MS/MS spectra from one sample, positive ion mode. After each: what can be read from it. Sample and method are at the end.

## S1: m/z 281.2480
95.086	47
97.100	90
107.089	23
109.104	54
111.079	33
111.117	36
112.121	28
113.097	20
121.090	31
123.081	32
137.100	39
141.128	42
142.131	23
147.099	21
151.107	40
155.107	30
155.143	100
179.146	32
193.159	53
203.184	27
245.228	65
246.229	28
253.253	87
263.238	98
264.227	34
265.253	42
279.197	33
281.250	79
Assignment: Fragment formulas: 263.238 C18H31O+, 155.143 C10H19O+, 97.100 C7H13+. Composition C18H33O2+; not identified further. Retention 335 s.

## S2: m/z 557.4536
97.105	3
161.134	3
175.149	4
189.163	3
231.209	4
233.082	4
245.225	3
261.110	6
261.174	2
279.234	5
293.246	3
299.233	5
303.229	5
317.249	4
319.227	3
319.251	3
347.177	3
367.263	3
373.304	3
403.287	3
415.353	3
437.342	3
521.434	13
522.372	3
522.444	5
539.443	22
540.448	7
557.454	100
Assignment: Fragment formulas: 539.443 C36H59O3+, 521.434 C36H57O2+, 303.229 C20H31O2+, 279.234 C18H31O2+, 261.110 C15H17O4+, 175.149 C13H19+. Tentative composition C36H61O4+. Retention 354 s.

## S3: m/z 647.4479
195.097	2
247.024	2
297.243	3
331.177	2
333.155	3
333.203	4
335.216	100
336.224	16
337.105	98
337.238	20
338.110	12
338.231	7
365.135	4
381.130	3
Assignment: Composition C36H64NaO8+; not identified further. Retention 316 s.

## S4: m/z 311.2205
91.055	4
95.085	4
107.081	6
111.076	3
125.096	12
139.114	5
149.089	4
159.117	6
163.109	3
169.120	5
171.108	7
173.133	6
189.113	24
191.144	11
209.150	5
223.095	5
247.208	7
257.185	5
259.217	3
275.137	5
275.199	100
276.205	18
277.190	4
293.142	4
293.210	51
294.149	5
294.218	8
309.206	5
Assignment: Assigned ions: 293.210 C18H29O3+, 275.199 C18H27O2+, 189.113 C9H17O4+, 125.096 C8H13O+. Composition C18H31O4+; not identified further. Retention 292 s.

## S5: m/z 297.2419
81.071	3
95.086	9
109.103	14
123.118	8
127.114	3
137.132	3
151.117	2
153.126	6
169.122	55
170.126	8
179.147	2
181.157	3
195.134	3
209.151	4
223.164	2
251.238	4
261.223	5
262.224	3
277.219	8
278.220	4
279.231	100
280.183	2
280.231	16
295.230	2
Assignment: Assigned ions: 279.231 C18H31O2+, 169.122 C10H17O2+. Composition C18H33O3+; not identified further. Retention 379 s.

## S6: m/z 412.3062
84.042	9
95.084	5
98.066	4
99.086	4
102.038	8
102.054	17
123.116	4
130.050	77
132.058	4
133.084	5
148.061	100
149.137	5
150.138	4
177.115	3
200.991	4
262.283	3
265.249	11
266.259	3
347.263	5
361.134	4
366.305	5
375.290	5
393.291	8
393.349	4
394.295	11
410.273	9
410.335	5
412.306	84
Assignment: Assigned ions: 394.295 C23H40NO4+, 148.061 C5H10NO4+, 130.050 C5H8NO3+, 102.054 C4H8NO2+. Ion C23H42NO5+, likely [M+H]+ of C23H41NO5; structure open. Retention 397 s.

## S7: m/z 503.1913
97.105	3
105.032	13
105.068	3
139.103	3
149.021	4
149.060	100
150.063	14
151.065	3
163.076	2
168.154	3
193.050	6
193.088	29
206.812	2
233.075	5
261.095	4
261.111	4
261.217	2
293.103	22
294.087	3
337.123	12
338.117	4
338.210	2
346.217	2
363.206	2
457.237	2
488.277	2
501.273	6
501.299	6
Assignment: Fragment formulas: 337.123 C24H17O2+, 293.103 C15H17O6+, 193.088 C11H13O3+, 193.050 C10H9O4+, 149.060 C9H9O2+, 105.032 C7H5O+. Ion C26H31O10+, likely [M+H]+ of C26H30O10; structure open. Retention 335 s.
Chance of each structure for C26H30O10 [M+H]+: O=C(CCC(=O)OCCOCCOC(=O)c1ccccc1)OCCOCCOC(=O)c1ccccc1 (in silico) 22% | not listed 78%

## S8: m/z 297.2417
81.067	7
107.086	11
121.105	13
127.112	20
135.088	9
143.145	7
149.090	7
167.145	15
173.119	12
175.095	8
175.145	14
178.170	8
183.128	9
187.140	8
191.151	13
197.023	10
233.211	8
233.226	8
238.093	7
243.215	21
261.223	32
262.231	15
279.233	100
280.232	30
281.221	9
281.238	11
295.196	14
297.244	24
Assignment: Fragment formulas: 279.233 C18H31O2+, 261.223 C18H29O+. Composition C18H33O3+; not identified further. Retention 295 s.

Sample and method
Organism or sample type: Homo sapiens
Instrument: maXis
Study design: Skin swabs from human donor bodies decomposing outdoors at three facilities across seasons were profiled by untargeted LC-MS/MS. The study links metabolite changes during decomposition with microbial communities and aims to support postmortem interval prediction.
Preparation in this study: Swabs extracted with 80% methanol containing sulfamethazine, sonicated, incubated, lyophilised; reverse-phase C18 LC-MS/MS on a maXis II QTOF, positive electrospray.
Treatment: decomposition of donor body outdoors
Material: skin swab
Method: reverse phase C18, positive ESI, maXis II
Extract: 80% methanol
Clinical group: deceased
Dataset: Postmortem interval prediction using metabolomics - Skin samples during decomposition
